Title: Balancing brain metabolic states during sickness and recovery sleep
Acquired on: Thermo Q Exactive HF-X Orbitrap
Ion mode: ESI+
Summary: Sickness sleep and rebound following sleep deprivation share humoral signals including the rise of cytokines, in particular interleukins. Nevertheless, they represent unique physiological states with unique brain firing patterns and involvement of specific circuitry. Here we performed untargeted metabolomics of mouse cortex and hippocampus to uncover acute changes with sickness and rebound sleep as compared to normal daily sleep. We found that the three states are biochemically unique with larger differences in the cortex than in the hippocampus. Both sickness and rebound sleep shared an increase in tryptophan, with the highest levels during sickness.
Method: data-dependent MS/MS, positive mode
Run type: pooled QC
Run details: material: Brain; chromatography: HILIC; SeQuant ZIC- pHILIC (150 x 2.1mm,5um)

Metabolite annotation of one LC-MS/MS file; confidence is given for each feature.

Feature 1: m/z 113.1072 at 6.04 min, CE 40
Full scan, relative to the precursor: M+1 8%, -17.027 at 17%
| 56.049 | 4.22 | C3H6N+ (C3H7N lost),
| 67.054 | 7.33 | C5H7+ (CH6N2 lost),
| 69.070 | 3.90 |,
| 70.065 | 91.36 | C4H8N+ (C2H5N lost),
| 79.054 | 4.59 |,
| 81.057 | 4.26 |,
| 94.065 | 2.93 |,
| 95.049 | 4.56 |,
| 95.060 | 5.01 |,
| 95.086 | 3.69 |,
| 96.081 | 100.00 | C6H10N+ (NH3 lost),
| 113.107 | 73.34 | precursor
Assignment: The ion is C6H13N2+.

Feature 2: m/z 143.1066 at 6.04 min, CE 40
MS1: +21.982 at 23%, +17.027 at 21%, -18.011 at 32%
| 55.054 | 42.21 | C4H7+ (C4H8O2 lost),
| 59.049 | 52.05 | C3H7O+ (C5H8O lost),
| 59.974 | 14.17 |,
| 71.049 | 16.89 | C4H7O+ (C4H8O lost),
| 83.085 | 25.22 | C6H11+ (C2H4O2 lost),
| 97.101 | 100.00 | C7H13+ (CH2O2 lost),
| 125.096 | 25.81 | C8H13O+ (H2O lost),
| 143.107 | 40.14 | precursor
Assignment: Ion C8H15O2+, likely [M+H]+ of C8H14O2; structure open.

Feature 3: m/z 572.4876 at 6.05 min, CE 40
| 65.934 | 55.32 |,
| 136.101 | 58.94 |,
| 307.056 | 47.53 |,
| 362.303 | 56.93 |,
| 383.316 | 100.00 | C23H43O4+ (C10H23NO2 lost),
| 441.735 | 53.32 |
Assignment: Lipid: TG 30:0 (C33H62O6, [M+NH4]+).

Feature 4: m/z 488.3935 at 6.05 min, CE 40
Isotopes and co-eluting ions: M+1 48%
| 57.070 | 59.18 | C4H9+,
| 127.112 | 26.15 | C8H15O+,
| 164.902 | 9.65 |,
| 232.924 | 16.99 |,
| 237.126 | 10.03 |,
| 238.264 | 9.09 |,
| 248.291 | 8.47 |,
| 254.758 | 8.72 |,
| 274.003 | 9.22 |,
| 327.253 | 100.00 | C19H35O4+ (C8H19NO2 lost)
Assignment: Ion formula probably C27H54NO6+.

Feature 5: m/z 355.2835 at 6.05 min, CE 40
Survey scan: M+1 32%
| 57.070 | 77.64 | C4H9+,
| 67.054 | 12.40 | C5H7+,
| 71.085 | 26.90 | C5H11+,
| 73.047 | 5.81 |,
| 81.070 | 16.81 | C6H9+,
| 85.101 | 14.37 | C6H13+,
| 91.057 | 7.75 |,
| 95.085 | 22.29 | C7H11+,
| 109.101 | 10.03 | C8H13+,
| 127.111 | 27.22 | C8H15O+,
| 155.143 | 25.93 | C10H19O+,
| 228.863 | 5.31 |,
| 232.223 | 5.25 |,
| 268.978 | 5.17 |,
| 285.011 | 6.57 |,
| 304.298 | 5.08 |,
| 316.236 | 4.36 |,
| 355.283 | 100.00 | precursor
Assignment: The ion is C21H39O4+. Possibly formed in the source.

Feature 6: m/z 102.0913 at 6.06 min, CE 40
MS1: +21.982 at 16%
| 56.050 | 5.46 | C3H6N+ (C2H6O lost),
| 58.065 | 8.22 | C3H8N+ (C2H4O lost),
| 60.081 | 21.04 | C3H10N+ (C2H2O lost),
| 74.060 | 22.41 | C3H8NO+ (C2H4 lost),
| 74.096 | 10.65 | C4H12N+ (CO lost),
| 84.044 | 7.03 |,
| 84.081 | 6.02 | C5H10N+ (H2O lost),
| 102.091 | 100.00 | precursor
Assignment: The ion is C5H12NO+.

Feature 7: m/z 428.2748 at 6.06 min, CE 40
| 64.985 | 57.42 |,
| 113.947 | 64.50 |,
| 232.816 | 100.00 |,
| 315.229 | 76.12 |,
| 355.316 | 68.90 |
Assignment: No annotation.

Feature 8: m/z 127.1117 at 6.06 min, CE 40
| 69.033 | 26.87 | C4H5O+ (C4H10 lost),
| 69.070 | 21.75 | C5H9+ (C3H6O lost),
| 81.070 | 100.00 | C6H9+ (C2H6O lost),
| 109.065 | 98.86 |,
| 109.101 | 42.27 | C8H13+ (H2O lost),
| 127.112 | 22.34 | precursor
Assignment: The ion is C8H15O+. Possibly formed in the source.

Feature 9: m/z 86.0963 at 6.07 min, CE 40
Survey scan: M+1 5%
| 69.033 | 11.11 |,
| 69.070 | 16.59 | C5H9+ (NH3 lost),
| 86.096 | 100.00 | precursor
Assignment: The ion is C5H12N+.

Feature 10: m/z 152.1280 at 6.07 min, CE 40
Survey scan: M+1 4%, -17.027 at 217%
| 54.067 | 4.42 |,
| 59.049 | 100.00 | C3H7O+ (C3H11NO2 lost),
| 66.924 | 4.28 |,
| 73.065 | 81.88 | C4H9O+ (C2H9NO2 lost),
| 85.050 | 4.86 |,
| 89.060 | 29.71 | C4H9O2+ (C2H9NO lost),
| 117.091 | 10.31 | C6H13O2+ (H2O + NH3 lost),
| 119.157 | 7.15 |,
| 135.102 | 28.74 | C6H15O3+ (NH3 lost)
Assignment: Ion C6H18NO3+, likely [M+NH4]+ of C6H14O3; structure open. Class: Organooxygen compounds.

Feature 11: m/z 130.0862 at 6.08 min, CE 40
| 57.070 | 5.57 | C4H9+ (C2H3NO2 lost),
| 74.096 | 7.59 | C4H12N+ (C2O2 lost),
| 84.044 | 100.00 | C4H6NO+ (C2H6O lost),
| 84.081 | 14.37 | C5H10N+ (CH2O2 lost),
| 112.075 | 2.24 |,
| 130.086 | 8.05 | precursor
Assignment: The ion is C6H12NO2+.

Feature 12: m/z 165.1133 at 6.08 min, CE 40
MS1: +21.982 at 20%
| 59.061 | 9.57 | C2H7N2+ (C6H6N2 lost),
| 67.054 | 4.97 | C5H7+ (C3H6N4 lost),
| 83.060 | 71.63 | C4H7N2+ (C4H6N2 lost),
| 95.086 | 5.85 |,
| 97.088 | 7.17 |,
| 107.086 | 5.13 |,
| 109.101 | 6.71 |,
| 118.079 | 6.22 |,
| 119.085 | 5.06 |,
| 124.087 | 34.18 | C6H10N3+ (C2H3N lost),
| 137.096 | 5.64 |,
| 148.087 | 44.60 | C8H10N3+ (NH3 lost),
| 165.114 | 100.00 | precursor
Assignment: The ion is C8H13N4+.

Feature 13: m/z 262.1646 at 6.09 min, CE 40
| 51.009 | 3.33 | H3O3+,
| 59.049 | 3.72 | C3H7O+,
| 60.081 | 5.23 | C3H10N+,
| 85.028 | 81.15 | C4H5O2+ (C8H19NO3 lost),
| 145.050 | 13.76 | C6H9O4+ (C6H15NO lost),
| 199.839 | 3.60 |,
| 203.180 | 6.41 |,
| 216.138 | 8.78 |,
| 234.058 | 4.41 |,
| 237.813 | 3.49 |,
| 262.166 | 100.00 | precursor
Assignment: Fragments are those of a acylcarnitine. Mass fits CAR 5:0;O, C12H23NO5, as [M+H]+.

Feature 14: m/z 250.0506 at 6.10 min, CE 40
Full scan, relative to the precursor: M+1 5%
| 113.016 | 1.47 |,
| 160.967 | 31.49 | C3H6KO3S+ (C4H11NO lost),
| 162.099 | 4.15 |,
| 222.748 | 1.61 |,
| 232.976 | 3.01 |,
| 250.051 | 100.00 | precursor
Assignment: The ion is C7H17KNO4S+. This ion alone may not settle the call.

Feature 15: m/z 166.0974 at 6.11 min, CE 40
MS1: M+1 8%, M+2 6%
| 73.064 | 5.93 | C4H9O+ (C4H3N3 lost),
| 74.060 | 3.36 |,
| 84.044 | 2.11 |,
| 120.081 | 20.32 |,
| 123.079 | 3.53 |,
| 124.087 | 100.00 | C6H10N3+ (C2H2O lost),
| 125.036 | 2.97 |,
| 125.071 | 6.02 | C6H9N2O+ (C2H3N lost),
| 149.071 | 6.04 | C8H9N2O+ (NH3 lost),
| 166.097 | 38.16 | precursor
Assignment: Ion C8H12N3O+, likely [M+H]+ of C8H11N3O; structure open.

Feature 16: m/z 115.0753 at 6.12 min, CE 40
| 55.054 | 16.00 | C4H7+ (C2H4O2 lost),
| 57.034 | 15.68 | C3H5O+ (C3H6O lost),
| 69.070 | 100.00 | C5H9+ (CH2O2 lost),
| 70.073 | 31.47 |,
| 72.081 | 35.65 |,
| 73.065 | 25.10 | C4H9O+ (C2H2O lost),
| 80.057 | 64.18 |,
| 97.065 | 49.44 | C6H9O+ (H2O lost),
| 97.084 | 50.06 |
Assignment: Ion C6H11O2+, likely [M+H]+ of C6H10O2; structure open. Class: Lactones.
Candidates for C6H10O2 [M+H]+, with the chance of each: Caprolactone, O=C1CCCCCO1: 26% | Hexane-2,5-dione, CC(=O)CCC(C)=O: 4% | Gamma-Caprolactone, CCC1CCC(=O)O1: 4% | 3,4-hexanedione, CCC(=O)C(=O)CC: 4% | other: 62%

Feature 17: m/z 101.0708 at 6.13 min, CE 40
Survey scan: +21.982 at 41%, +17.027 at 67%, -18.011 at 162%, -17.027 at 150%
| 55.054 | 21.50 |,
| 58.003 | 4.50 |,
| 59.060 | 100.00 | C2H7N2+ (C2H2O lost),
| 60.044 | 4.56 | C2H6NO+ (C2H3N lost),
| 71.049 | 7.29 |,
| 83.049 | 11.48 |,
| 101.071 | 9.38 | precursor
Assignment: Ion C4H9N2O+, likely [M+H]+ of C4H8N2O; structure open.

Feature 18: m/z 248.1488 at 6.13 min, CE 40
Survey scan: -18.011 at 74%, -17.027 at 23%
| 60.081 | 9.41 | C3H10N+ (C8H12O5 lost),
| 71.892 | 2.63 |,
| 85.028 | 100.00 | C4H5O2+ (C7H17NO3 lost),
| 103.039 | 14.05 | C4H7O3+ (C7H15NO2 lost),
| 124.087 | 25.07 |,
| 125.091 | 14.61 |,
| 144.102 | 4.68 | C7H14NO2+ (C4H8O3 lost),
| 145.048 | 3.12 |,
| 181.905 | 2.96 |,
| 189.075 | 8.45 | C8H13O5+ (C3H9N lost),
| 225.042 | 12.04 |,
| 230.107 | 5.31 |,
| 248.149 | 82.81 | precursor
Assignment: CAR 4:0;O, C11H21NO5, [M+H]+; acylcarnitine by its class-specific fragments.

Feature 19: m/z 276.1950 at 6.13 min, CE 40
| 57.070 | 14.01 | C4H9+,
| 128.011 | 4.16 |,
| 161.096 | 6.23 | C11H13O+ (C6H13NO lost),
| 177.127 | 9.07 | C12H17O+ (C5H9NO lost),
| 178.122 | 6.48 | C11H16NO+ (C6H10O lost),
| 203.105 | 4.83 | C13H15O2+ (C4H11N lost),
| 216.100 | 4.78 |,
| 217.158 | 9.29 | C15H21O+ (C2H5NO lost),
| 233.190 | 11.18 | C16H25O+ (HNCO lost),
| 234.185 | 100.00 | C15H24NO+ (C2H2O lost),
| 276.196 | 31.23 | precursor
Assignment: The ion is C17H26NO2+.
Candidates for C17H25NO2 [M+H]+, with the chance of each: CC(C)(C)c1cc(C2CC(=O)N2)cc(C(C)(C)C)c1O (in silico): 10% | 3-(3,5-ditert-butyl-2-hydroxyphenyl)prop-2-enamide, CC(C)(C)c1cc(C=CC(N)=O)c(O)c(C(C)(C)C)c1: 3% | other: 87%

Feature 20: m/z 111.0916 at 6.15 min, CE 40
| 53.039 | 2.34 | C4H5+ (C2H6N2 lost),
| 55.054 | 8.42 | C4H7+ (C2H4N2 lost),
| 67.054 | 2.37 | C5H7+ (CH4N2 lost),
| 69.070 | 19.80 | C5H9+ (CH2N2 lost),
| 70.065 | 13.57 | C4H8N+ (C2H3N lost),
| 82.052 | 8.62 |,
| 83.049 | 3.35 |,
| 83.060 | 14.87 | C4H7N2+ (C2H4 lost),
| 83.085 | 2.97 |,
| 93.069 | 6.93 |,
| 96.968 | 2.18 |,
| 111.091 | 100.00 | precursor
Assignment: The ion is C6H11N2+.

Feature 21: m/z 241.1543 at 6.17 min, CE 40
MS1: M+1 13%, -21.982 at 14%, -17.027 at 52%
| 58.065 | 7.38 | C3H8N+ (C9H13NO3 lost),
| 70.065 | 1.26 | C4H8N+ (C8H13NO3 lost),
| 84.044 | 0.57 | C4H6NO+ (C8H15NO2 lost),
| 84.081 | 4.53 | C5H10N+ (C7H11NO3 lost),
| 98.096 | 0.68 | C6H12N+ (C6H9NO3 lost),
| 125.107 | 5.54 | C7H13N2+ (C5H8O3 lost),
| 126.091 | 1.03 | C7H12NO+ (C5H9NO2 lost),
| 128.107 | 2.67 | C7H14NO+ (C5H7NO2 lost),
| 171.113 | 7.02 | C8H15N2O2+ (C4H6O lost),
| 172.097 | 0.51 | C8H14NO3+ (C4H7N lost),
| 196.097 | 4.24 | C10H14NO3+ (C2H7N lost),
| 231.820 | 0.95 |,
| 241.154 | 100.00 | precursor
Assignment: Ion formula probably C12H21N2O3+.

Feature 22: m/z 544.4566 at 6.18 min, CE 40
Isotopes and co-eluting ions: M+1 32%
| 57.070 | 42.77 | C4H9+,
| 67.054 | 15.87 | C5H7+,
| 71.086 | 33.91 | C5H11+,
| 73.095 | 12.81 |,
| 95.086 | 17.46 | C7H11+,
| 127.112 | 17.13 | C8H15O+,
| 304.286 | 14.82 |,
| 355.284 | 100.00 | C21H39O4+ (C10H23NO2 lost),
| 383.315 | 46.53 | C23H43O4+ (C8H19NO2 lost),
| 486.014 | 14.98 |
Assignment: Ion C31H62NO6+, likely [M+NH4]+ of C31H58O6; structure open. Class: Glycerolipids.

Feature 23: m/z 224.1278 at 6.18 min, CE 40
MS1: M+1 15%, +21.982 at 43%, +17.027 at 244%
| 58.065 | 7.65 | C3H8N+ (C9H10O3 lost),
| 60.081 | 3.95 | C3H10N+ (C9H8O3 lost),
| 73.028 | 1.27 |,
| 77.038 | 2.60 | C6H5+ (C6H13NO3 lost),
| 79.054 | 17.50 | C6H7+ (C6H11NO3 lost),
| 91.054 | 13.60 | C7H7+ (C5H11NO3 lost),
| 93.070 | 46.68 | C7H9+ (C5H9NO3 lost),
| 95.049 | 4.65 | C6H7O+ (C6H11NO2 lost),
| 98.060 | 2.84 | C5H8NO+ (C7H10O2 lost),
| 105.045 | 1.49 |,
| 119.050 | 5.41 | C8H7O+ (C4H11NO2 lost),
| 121.065 | 19.32 | C8H9O+ (C4H9NO2 lost),
| 149.023 | 3.99 |,
| 150.027 | 7.24 |,
| 165.055 | 34.35 | C9H9O3+ (C3H9N lost),
| 178.058 | 2.32 |,
| 197.077 | 1.20 |,
| 224.128 | 100.00 | precursor
Assignment: The ion is C12H18NO3+.
Candidates for C12H18NO3 [M]+, with the chance of each: tyrosine betaine, C[N+](C)(C)C(Cc1ccc(O)cc1)C(=O)O: 10% | C[N+](C)(C)CC(OC(=O)O)c1ccccc1 (in silico): 5% | other: 85%

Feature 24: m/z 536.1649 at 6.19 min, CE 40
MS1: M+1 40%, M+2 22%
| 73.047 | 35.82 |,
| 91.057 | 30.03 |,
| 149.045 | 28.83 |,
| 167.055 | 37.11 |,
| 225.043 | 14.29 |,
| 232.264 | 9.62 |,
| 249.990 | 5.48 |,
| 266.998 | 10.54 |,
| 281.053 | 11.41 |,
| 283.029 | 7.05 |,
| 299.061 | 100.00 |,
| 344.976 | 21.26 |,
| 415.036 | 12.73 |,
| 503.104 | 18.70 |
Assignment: No confident match or formula.

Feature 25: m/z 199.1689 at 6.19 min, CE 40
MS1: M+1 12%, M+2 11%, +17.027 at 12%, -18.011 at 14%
| 55.055 | 17.40 | C4H7+ (C8H16O2 lost),
| 69.033 | 6.74 | C4H5O+ (C8H18O lost),
| 69.070 | 100.00 | C5H9+ (C7H14O2 lost),
| 71.049 | 8.67 | C4H7O+ (C8H16O lost),
| 74.096 | 13.17 |,
| 83.086 | 10.24 | C6H11+ (C6H12O2 lost),
| 85.870 | 6.57 |,
| 100.075 | 9.98 |,
| 111.117 | 84.77 | C8H15+ (C4H8O2 lost),
| 116.962 | 29.25 |,
| 123.117 | 9.36 | C9H15+ (C3H8O2 lost),
| 134.972 | 19.42 |,
| 141.970 | 7.94 |,
| 158.154 | 16.74 |,
| 168.985 | 8.54 |,
| 181.158 | 9.46 | C12H21O+ (H2O lost)
Assignment: The ion is C12H23O2+.

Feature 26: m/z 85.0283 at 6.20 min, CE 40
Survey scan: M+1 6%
| 57.034 | 8.04 | C3H5O+ (CO lost),
| 68.024 | 4.43 |,
| 85.028 | 100.00 | precursor
Assignment: The ion is C4H5O2+.
Candidates for C4H4O2 [M+H]+, with the chance of each: 2(5H)-Furanone, O=C1C=CCO1: 5% | 3-methylcyclopropane-1,2-dione, CC1C(=O)C1=O: 5% | other: 90%

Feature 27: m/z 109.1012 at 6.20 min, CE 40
| 67.054 | 80.01 | C5H7+ (C3H6 lost),
| 79.054 | 17.36 | C6H7+ (C2H6 lost),
| 81.070 | 47.98 | C6H9+ (C2H4 lost),
| 94.041 | 9.84 |,
| 96.981 | 6.03 |,
| 109.101 | 100.00 | precursor
Assignment: The ion is C8H13+. Possibly formed in the source.

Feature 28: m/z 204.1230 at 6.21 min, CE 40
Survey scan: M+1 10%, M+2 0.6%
| 60.081 | 10.20 | C3H10N+ (C6H8O4 lost),
| 85.028 | 100.00 | C4H5O2+ (C5H13NO2 lost),
| 144.102 | 3.12 |,
| 145.050 | 11.98 | C6H9O4+ (C3H9N lost),
| 204.123 | 47.36 | precursor
Assignment: The ion is C9H18NO4+. Class: Carboxylic acids and derivatives.

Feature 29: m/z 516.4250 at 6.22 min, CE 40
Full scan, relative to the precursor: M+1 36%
| 57.070 | 66.85 | C4H9+,
| 71.086 | 22.08 | C5H11+,
| 85.101 | 10.44 | C6H13+,
| 95.085 | 9.56 | C7H11+,
| 109.101 | 11.87 | C8H13+,
| 127.111 | 17.18 | C8H15O+,
| 135.019 | 11.81 |,
| 139.093 | 8.80 |,
| 327.252 | 50.49 | C19H35O4+ (C10H23NO2 lost),
| 355.284 | 100.00 | C21H39O4+ (C8H19NO2 lost),
| 392.981 | 9.88 |
Assignment: Ion C29H58NO6+, likely [M+NH4]+ of C29H54O6; structure open. Class: Glycerolipids.
